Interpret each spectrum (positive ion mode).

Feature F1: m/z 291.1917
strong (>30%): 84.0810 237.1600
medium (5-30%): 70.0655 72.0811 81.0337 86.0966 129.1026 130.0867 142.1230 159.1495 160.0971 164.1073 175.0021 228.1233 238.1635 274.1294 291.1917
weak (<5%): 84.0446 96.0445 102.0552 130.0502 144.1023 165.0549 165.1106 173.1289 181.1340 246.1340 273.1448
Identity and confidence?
Ion formula C13H27N2O5+; adduct and structure open. This ion alone may not settle the call. Retention time: 22 s.
Peak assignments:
- 70.0655 C4H8N+
- 72.0811 C4H10N+
- 81.0337 C5H5O+
- 84.0446 C4H6NO+
- 84.0810 C5H10N+
- 86.0966 C5H12N+
- 129.1026 C6H13N2O+
- 130.0867 C6H12NO2+
- 142.1230 C8H16NO+
- 159.1495 C8H19N2O+
- 160.0971 C7H14NO3+
- 164.1073 C10H14NO+
- 228.1233 C11H18NO4+ (loss of C2H9NO)
- 237.1600 C13H21N2O2+ (loss of 3 H2O)
- 291.1917 precursor

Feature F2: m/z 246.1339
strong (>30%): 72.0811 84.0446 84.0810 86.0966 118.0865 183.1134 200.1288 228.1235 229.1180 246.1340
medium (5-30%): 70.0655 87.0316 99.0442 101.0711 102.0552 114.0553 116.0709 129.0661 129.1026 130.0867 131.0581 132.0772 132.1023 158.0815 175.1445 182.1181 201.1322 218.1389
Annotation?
Ion formula C11H20NO5+; adduct and structure open. Likely class: Carboxylic acids and derivatives. Retention time: 23 s.
Peak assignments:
- 70.0655 C4H8N+
- 72.0811 C4H10N+
- 84.0446 C4H6NO+
- 84.0810 C5H10N+
- 86.0966 C5H12N+
- 99.0442 C5H7O2+
- 102.0552 C4H8NO2+
- 114.0553 C5H8NO2+
- 116.0709 C5H10NO2+
- 118.0865 C5H12NO2+
- 130.0867 C6H12NO2+
- 132.1023 C6H14NO2+
- 158.0815 C7H12NO3+ (loss of C4H8O2)
- 182.1181 C10H16NO2+ (loss of CH2O2 + H2O)
- 200.1288 C10H18NO3+ (loss of CH2O2)
- 218.1389 C10H20NO4+ (loss of CO)
- 228.1235 C11H18NO4+ (loss of H2O)
- 246.1340 precursor

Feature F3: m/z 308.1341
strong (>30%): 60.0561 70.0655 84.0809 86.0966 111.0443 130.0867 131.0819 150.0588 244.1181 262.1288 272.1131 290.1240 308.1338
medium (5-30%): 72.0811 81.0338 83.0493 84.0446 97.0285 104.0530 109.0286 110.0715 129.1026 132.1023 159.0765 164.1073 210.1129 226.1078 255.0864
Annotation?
Ion C12H22NO8+, likely [M+H]+ of C12H21NO8; structure open. Likely class: Carboxylic acids and derivatives. Retention time: 24 s.
Peak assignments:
- 70.0655 C4H8N+
- 72.0811 C4H10N+
- 81.0338 C5H5O+
- 83.0493 C5H7O+
- 84.0446 C4H6NO+
- 84.0809 C5H10N+
- 86.0966 C5H12N+
- 97.0285 C5H5O2+
- 109.0286 C6H5O2+
- 111.0443 C6H7O2+
- 130.0867 C6H12NO2+
- 132.1023 C6H14NO2+
- 164.1073 C10H14NO+
- 210.1129 C11H16NO3+ (loss of CH6O5)
- 226.1078 C11H16NO4+ (loss of CH6O4)
- 244.1181 C11H18NO5+ (loss of CH2O2 + H2O)
- 255.0864 C12H15O6+ (loss of 2 H2O + NH3)
- 262.1288 C11H20NO6+ (loss of CH2O2)
- 272.1131 C12H18NO6+ (loss of 2 H2O)
- 290.1240 C12H20NO7+ (loss of H2O)
- 308.1338 precursor

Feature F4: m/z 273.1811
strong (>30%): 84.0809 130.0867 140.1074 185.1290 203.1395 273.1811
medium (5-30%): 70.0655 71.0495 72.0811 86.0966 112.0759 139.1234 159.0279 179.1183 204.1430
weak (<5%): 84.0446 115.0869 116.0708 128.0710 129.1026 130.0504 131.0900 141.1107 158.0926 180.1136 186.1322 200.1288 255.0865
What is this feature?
Ion C13H25N2O4+, likely [M+H]+ of C13H24N2O4; structure open. Likely class: Carboxylic acids and derivatives. Retention time: 26 s.
Chance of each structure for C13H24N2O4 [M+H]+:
- CCCC(=O)NC(CCCCNC(=O)CC)C(=O)O (in silico), p=10%
- CCCC(=O)NCCCCC(NC(=O)CC)C(=O)O (in silico), p=5%
- not listed, p=85%
Peak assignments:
- 70.0655 C4H8N+
- 71.0495 C4H7O+
- 72.0811 C4H10N+
- 84.0446 C4H6NO+
- 84.0809 C5H10N+
- 86.0966 C5H12N+
- 112.0759 C6H10NO+
- 115.0869 C5H11N2O+
- 116.0708 C5H10NO2+
- 128.0710 C6H10NO2+
- 129.1026 C6H13N2O+
- 130.0504 C5H8NO3+
- 130.0867 C6H12NO2+
- 139.1234 C8H15N2+
- 140.1074 C8H14NO+
- 179.1183 C10H15N2O+ (loss of C3H10O3)
- 185.1290 C9H17N2O2+ (loss of C4H8O2)
- 200.1288 C10H18NO3+ (loss of C3H7NO)
- 203.1395 C9H19N2O3+ (loss of C4H6O)
- 273.1811 precursor

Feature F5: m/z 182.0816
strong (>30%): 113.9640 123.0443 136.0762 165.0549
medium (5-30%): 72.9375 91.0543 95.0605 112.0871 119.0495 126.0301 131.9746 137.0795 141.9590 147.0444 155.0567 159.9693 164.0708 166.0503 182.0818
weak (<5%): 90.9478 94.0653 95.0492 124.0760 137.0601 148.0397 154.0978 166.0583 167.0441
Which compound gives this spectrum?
Ion formula C9H12NO3+; adduct and structure open. May be an in-source fragment. Retention time: 27 s.
Peak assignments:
- 91.0543 C7H7+ (loss of C2H5NO3)
- 119.0495 C8H7O+ (loss of CH5NO2)
- 123.0443 C7H7O2+ (loss of C2H5NO)
- 136.0762 C8H10NO+ (loss of CH2O2)
- 147.0444 C9H7O2+ (loss of H2O + NH3)
- 164.0708 C9H10NO2+ (loss of H2O)
- 165.0549 C9H9O3+ (loss of NH3)
- 166.0503 C8H8NO3+ (loss of CH4)
- 182.0818 precursor

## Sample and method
Source: Homo sapiens
Instrument: Q Exactive
Preparation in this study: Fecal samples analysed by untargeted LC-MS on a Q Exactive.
Study design: Untargeted LC-MS metabolomics of stool samples from people with inflammatory bowel disease. The runs include solvent blanks and pooled QC mixes alongside the fecal samples. No intervention or comparison groups are defined.
Sample metadata: clinical group: inflammatory bowel disease; material: feces
Study: IBD Stool Samples Metabolomics
